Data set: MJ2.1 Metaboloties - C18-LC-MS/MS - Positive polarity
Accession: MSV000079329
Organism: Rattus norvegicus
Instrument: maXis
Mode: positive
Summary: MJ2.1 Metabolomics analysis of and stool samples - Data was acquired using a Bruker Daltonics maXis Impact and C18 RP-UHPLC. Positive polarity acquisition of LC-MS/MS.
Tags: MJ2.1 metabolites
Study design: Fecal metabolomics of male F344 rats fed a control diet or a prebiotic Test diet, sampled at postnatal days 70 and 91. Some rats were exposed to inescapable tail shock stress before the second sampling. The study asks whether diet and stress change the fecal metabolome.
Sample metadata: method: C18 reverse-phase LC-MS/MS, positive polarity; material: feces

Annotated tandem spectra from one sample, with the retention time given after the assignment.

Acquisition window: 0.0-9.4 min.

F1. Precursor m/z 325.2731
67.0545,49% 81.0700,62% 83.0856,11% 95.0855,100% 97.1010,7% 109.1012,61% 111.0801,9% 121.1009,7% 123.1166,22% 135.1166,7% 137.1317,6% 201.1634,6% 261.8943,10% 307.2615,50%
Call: Composition C20H37O3+; not identified further. Retention time: 437 s.
Peaks: 137.1317 C10H17+; 135.1166 C10H15+; 123.1166 C9H15+; 121.1009 C9H13+; 111.0801 C7H11O+; 109.1012 C8H13+; 97.1010 C7H13+; 95.0855 C7H11+; 83.0856 C6H11+; 81.0700 C6H9+; 67.0545 C5H7+

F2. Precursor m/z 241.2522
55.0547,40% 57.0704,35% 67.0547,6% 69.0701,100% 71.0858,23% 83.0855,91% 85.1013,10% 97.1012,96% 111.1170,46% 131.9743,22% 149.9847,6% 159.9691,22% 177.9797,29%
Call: Composition C16H33O+; not identified further. Retention time: 410 s.
Peaks: 111.1170 C8H15+; 97.1012 C7H13+; 85.1013 C6H13+; 83.0855 C6H11+; 71.0858 C5H11+; 69.0701 C5H9+; 67.0547 C5H7+; 57.0704 C4H9+; 55.0547 C4H7+

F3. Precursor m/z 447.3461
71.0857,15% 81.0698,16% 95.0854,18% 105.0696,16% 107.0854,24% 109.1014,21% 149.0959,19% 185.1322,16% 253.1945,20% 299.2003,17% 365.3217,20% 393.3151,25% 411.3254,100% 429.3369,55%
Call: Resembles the [M+H]+ spectrum of cholestan-6-oxo-3,5-diol (LMST01010126) (CC(C)CCCC(C)C1CCC2C3CC(=O)C4(O)CC(O)CCC4(C)C3CCC12C, m/z 419.3520); the precursor differs by +CO. Ion C28H47O4+, neutral C28H46O4. The formula is firmer than the structure. Retention time: 414 s.
Peaks: 429.3369 C28H45O3+ (H2O lost); 411.3254 C28H43O2+ (2 H2O lost); 393.3151 C28H41O+ (3 H2O lost); 365.3217 C27H41+ (CH6O4 lost); 185.1322 C14H17+; 149.0959 C10H13O+; 109.1014 C8H13+; 107.0854 C8H11+; 105.0696 C8H9+; 95.0854 C7H11+; 81.0698 C6H9+; 71.0857 C5H11+

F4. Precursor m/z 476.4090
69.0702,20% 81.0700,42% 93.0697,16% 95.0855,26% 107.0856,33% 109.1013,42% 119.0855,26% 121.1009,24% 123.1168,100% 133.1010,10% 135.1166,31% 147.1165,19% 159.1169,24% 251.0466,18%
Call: Likely formula C30H50O3 ([M+NH4]+, ion C30H54NO3+). Retention time: 471 s.
Peaks: 159.1169 C12H15+; 147.1165 C11H15+; 135.1166 C10H15+; 133.1010 C10H13+; 123.1168 C9H15+; 121.1009 C9H13+; 119.0855 C9H11+; 109.1013 C8H13+; 107.0856 C8H11+; 95.0855 C7H11+; 93.0697 C7H9+; 81.0700 C6H9+; 69.0702 C5H9+

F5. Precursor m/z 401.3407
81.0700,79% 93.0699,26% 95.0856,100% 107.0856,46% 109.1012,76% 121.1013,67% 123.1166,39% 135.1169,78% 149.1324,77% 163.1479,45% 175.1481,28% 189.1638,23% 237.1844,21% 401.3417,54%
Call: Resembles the [M+H-H2O]+ spectrum of Lithocholic acid (CC(CCC(=O)O)C1CCC2C3CCC4CC(O)CCC4(C)C3CCC12C, m/z 359.2945); the precursor differs by +C3H6. Ion formula C27H45O2+. The scaffold is a hypothesis. Retention time: 462 s.
Peaks: 401.3417 C27H45O2+ precursor; 237.1844 C15H25O2+; 189.1638 C14H21+; 175.1481 C13H19+; 163.1479 C12H19+; 149.1324 C11H17+; 135.1169 C10H15+; 123.1166 C9H15+; 121.1013 C9H13+; 109.1012 C8H13+; 107.0856 C8H11+; 95.0856 C7H11+; 93.0699 C7H9+; 81.0700 C6H9+

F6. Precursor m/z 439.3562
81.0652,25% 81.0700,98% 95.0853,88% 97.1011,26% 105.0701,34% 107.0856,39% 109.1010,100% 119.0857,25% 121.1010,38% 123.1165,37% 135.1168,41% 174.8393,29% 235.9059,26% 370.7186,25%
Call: Composition C30H47O2+; not identified further. Retention time: 408 s.
Structure candidates for C30H46O2 [M+H]+, most likely first: triaconta-15,27-dien-1,12,29-triyne-3,14-diol, C#CC=CCCCCCCCCCCC=CC(O)C#CCCCCCCCCC(O)C#C, p=0.05; C#CC(=O)C=CCCCCCCCCCC=CCCCCCCCCCC=CC(O)C#C (in silico), p=0.03; not listed, p=0.92
Peaks: 135.1168 C10H15+; 123.1165 C9H15+; 121.1010 C9H13+; 119.0857 C9H11+; 109.1010 C8H13+; 107.0856 C8H11+; 105.0701 C8H9+; 97.1011 C7H13+; 95.0853 C7H11+; 81.0700 C6H9+

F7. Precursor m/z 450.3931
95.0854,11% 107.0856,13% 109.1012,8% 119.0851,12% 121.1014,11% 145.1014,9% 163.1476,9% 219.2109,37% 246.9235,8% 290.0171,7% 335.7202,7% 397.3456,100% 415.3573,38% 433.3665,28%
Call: Composition C28H52NO3+; not identified further. Retention time: 452 s.
Peaks: 433.3665 C28H49O3+ (NH3 lost); 415.3573 C28H47O2+ (H2O + NH3 lost); 397.3456 C28H45O+ (2 H2O + NH3 lost); 219.2109 C16H27+; 163.1476 C12H19+; 145.1014 C11H13+; 121.1014 C9H13+; 119.0851 C9H11+; 109.1012 C8H13+; 107.0856 C8H11+; 95.0854 C7H11+

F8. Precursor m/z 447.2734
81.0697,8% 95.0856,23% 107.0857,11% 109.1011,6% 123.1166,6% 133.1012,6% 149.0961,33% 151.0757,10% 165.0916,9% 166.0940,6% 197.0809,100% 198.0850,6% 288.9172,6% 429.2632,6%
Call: Composition C26H39O6+; not identified further. Retention time: 425 s.
Peaks: 429.2632 C26H37O5+ (H2O lost); 197.0809 C10H13O4+; 165.0916 C10H13O2+; 151.0757 C9H11O2+; 149.0961 C10H13O+; 133.1012 C10H13+; 123.1166 C9H15+; 109.1011 C8H13+; 107.0857 C8H11+; 95.0856 C7H11+; 81.0697 C6H9+
